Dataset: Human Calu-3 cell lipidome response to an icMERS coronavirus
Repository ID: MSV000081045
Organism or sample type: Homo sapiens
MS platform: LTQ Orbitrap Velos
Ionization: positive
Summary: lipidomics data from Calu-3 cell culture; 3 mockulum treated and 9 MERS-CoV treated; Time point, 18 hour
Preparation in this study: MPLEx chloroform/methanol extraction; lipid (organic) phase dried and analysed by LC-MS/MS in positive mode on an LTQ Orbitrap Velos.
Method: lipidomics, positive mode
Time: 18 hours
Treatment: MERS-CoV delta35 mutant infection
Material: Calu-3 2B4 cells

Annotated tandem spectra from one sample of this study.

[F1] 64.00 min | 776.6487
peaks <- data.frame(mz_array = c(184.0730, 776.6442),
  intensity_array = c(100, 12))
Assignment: Ion C44H91NO7P+, likely [M+H]+ of C44H90NO7P; structure open. Likely class: Glycerophospholipids.
Peak formulas, by exact mass: 776.6442 precursor; 184.0730 C5H15NO4P+

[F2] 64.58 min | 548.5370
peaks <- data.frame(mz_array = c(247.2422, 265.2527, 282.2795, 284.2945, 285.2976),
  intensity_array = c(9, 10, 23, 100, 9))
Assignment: Composition C36H70NO2+; not identified further. Likely class: Fatty Acyls.
Peak formulas, by exact mass: 284.2945 C18H38NO+; 282.2795 C18H36NO+; 265.2527 C18H33O+; 247.2422 C18H31+

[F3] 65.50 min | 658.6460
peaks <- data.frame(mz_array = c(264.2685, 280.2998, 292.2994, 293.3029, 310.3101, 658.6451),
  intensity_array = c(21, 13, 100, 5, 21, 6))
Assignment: Composition C44H84NO2+; not identified further. Likely class: Sphingolipids.
Peak formulas, by exact mass: 658.6451 precursor; 310.3101 C20H40NO+; 292.2994 C20H38N+; 280.2998 C19H38N+; 264.2685 C18H34N+

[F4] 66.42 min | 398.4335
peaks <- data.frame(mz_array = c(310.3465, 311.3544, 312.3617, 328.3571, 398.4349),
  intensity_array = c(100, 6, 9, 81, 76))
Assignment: Composition C26H56NO+; not identified further.
Peak formulas, by exact mass: 398.4349 precursor; 328.3571 C21H46NO+ (C5H10 lost); 312.3617 C21H46N+ (C5H10O lost); 310.3465 C21H44N+ (C5H12O lost)

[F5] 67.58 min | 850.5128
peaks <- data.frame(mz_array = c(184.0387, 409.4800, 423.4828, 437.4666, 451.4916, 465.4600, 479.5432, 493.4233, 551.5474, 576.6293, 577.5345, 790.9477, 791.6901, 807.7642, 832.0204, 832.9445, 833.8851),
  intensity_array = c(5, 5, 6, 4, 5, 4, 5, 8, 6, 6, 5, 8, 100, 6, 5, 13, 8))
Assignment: No annotation.

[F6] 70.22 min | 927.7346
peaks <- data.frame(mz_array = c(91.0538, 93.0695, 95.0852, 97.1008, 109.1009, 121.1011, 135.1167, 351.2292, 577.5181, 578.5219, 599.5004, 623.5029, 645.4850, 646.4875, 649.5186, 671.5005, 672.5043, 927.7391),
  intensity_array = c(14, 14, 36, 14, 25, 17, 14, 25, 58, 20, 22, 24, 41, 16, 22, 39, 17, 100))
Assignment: Best ion formula, uncertain: C59H100NaO6+.
Peak formulas, by exact mass: 927.7391 precursor; 671.5005 C43H68NaO4+; 351.2292 C22H32NaO2+; 135.1167 C10H15+; 121.1011 C9H13+; 109.1009 C8H13+; 97.1008 C7H13+; 95.0852 C7H11+; 93.0695 C7H9+; 91.0538 C7H7+

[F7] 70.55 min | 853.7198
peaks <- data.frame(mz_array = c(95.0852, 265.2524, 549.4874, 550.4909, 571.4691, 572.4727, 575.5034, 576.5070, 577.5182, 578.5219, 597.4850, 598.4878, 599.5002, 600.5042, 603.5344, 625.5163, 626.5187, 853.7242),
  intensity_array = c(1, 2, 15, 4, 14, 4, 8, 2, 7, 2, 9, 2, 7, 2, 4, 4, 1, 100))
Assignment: Ion C53H98NaO6+, likely [M+Na]+ of C53H98O6; structure open. Likely class: Glycerolipids.
Peak formulas, by exact mass: 853.7242 precursor; 625.5163 C39H70NaO4+; 603.5344 C39H71O4+; 597.4850 C37H66NaO4+; 575.5034 C37H67O4+; 549.4874 C35H65O4+; 265.2524 C18H33O+; 95.0852 C7H11+

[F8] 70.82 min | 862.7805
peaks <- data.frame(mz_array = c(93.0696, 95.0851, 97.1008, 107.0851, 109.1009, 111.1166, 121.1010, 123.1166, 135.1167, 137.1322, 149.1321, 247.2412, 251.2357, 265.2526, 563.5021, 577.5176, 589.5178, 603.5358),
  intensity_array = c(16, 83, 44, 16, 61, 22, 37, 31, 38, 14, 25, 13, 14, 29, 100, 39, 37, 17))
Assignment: triacylglycerol; TG 51:2; C54H100O6; [M+NH4]+.
Peak formulas, by exact mass: 603.5358 C39H71O4+; 589.5178 C38H69O4+; 577.5176 C37H69O4+; 563.5021 C36H67O4+; 265.2526 C18H33O+; 251.2357 C17H31O+; 247.2412 C18H31+; 149.1321 C11H17+; 137.1322 C10H17+; 135.1167 C10H15+; 123.1166 C9H15+; 121.1010 C9H13+; 111.1166 C8H15+; 109.1009 C8H13+; 107.0851 C8H11+; 97.1008 C7H13+; 95.0851 C7H11+; 93.0696 C7H9+

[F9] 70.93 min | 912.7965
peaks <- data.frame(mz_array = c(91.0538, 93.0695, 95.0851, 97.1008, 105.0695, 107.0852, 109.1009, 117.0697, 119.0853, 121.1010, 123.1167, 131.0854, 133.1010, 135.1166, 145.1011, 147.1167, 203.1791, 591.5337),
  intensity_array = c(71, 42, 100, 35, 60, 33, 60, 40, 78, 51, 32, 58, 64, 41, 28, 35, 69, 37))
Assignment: Ion C58H106NO6+, likely [M+NH4]+ of C58H102O6; structure open. Likely class: Glycerolipids.
Peak formulas, by exact mass: 591.5337 C38H71O4+; 203.1791 C15H23+; 147.1167 C11H15+; 145.1011 C11H13+; 135.1166 C10H15+; 133.1010 C10H13+; 131.0854 C10H11+; 123.1167 C9H15+; 121.1010 C9H13+; 119.0853 C9H11+; 117.0697 C9H9+; 109.1009 C8H13+; 107.0852 C8H11+; 105.0695 C8H9+; 97.1008 C7H13+; 95.0851 C7H11+; 93.0695 C7H9+; 91.0538 C7H7+

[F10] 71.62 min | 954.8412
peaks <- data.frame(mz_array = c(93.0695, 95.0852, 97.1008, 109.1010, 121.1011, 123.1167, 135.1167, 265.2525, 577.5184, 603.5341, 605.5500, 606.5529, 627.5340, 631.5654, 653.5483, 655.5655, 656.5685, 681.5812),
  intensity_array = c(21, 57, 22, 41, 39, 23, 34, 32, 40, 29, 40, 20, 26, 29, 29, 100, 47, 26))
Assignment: Level 3: TG 58:5 | C61H108O6 | [M+NH4]+.
Peak formulas, by exact mass: 681.5812 C45H77O4+; 655.5655 C43H75O4+; 653.5483 C43H73O4+; 631.5654 C41H75O4+; 627.5340 C41H71O4+; 605.5500 C39H73O4+; 603.5341 C39H71O4+; 577.5184 C37H69O4+; 265.2525 C18H33O+; 135.1167 C10H15+; 123.1167 C9H15+; 121.1011 C9H13+; 109.1010 C8H13+; 97.1008 C7H13+; 95.0852 C7H11+; 93.0695 C7H9+

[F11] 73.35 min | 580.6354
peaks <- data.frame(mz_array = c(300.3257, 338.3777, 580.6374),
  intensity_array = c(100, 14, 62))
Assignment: Best ion formula, uncertain: C39H82NO+. Likely class: Organonitrogen compounds.
Peak formulas, by exact mass: 580.6374 precursor; 338.3777 C23H48N+; 300.3257 C19H42NO+
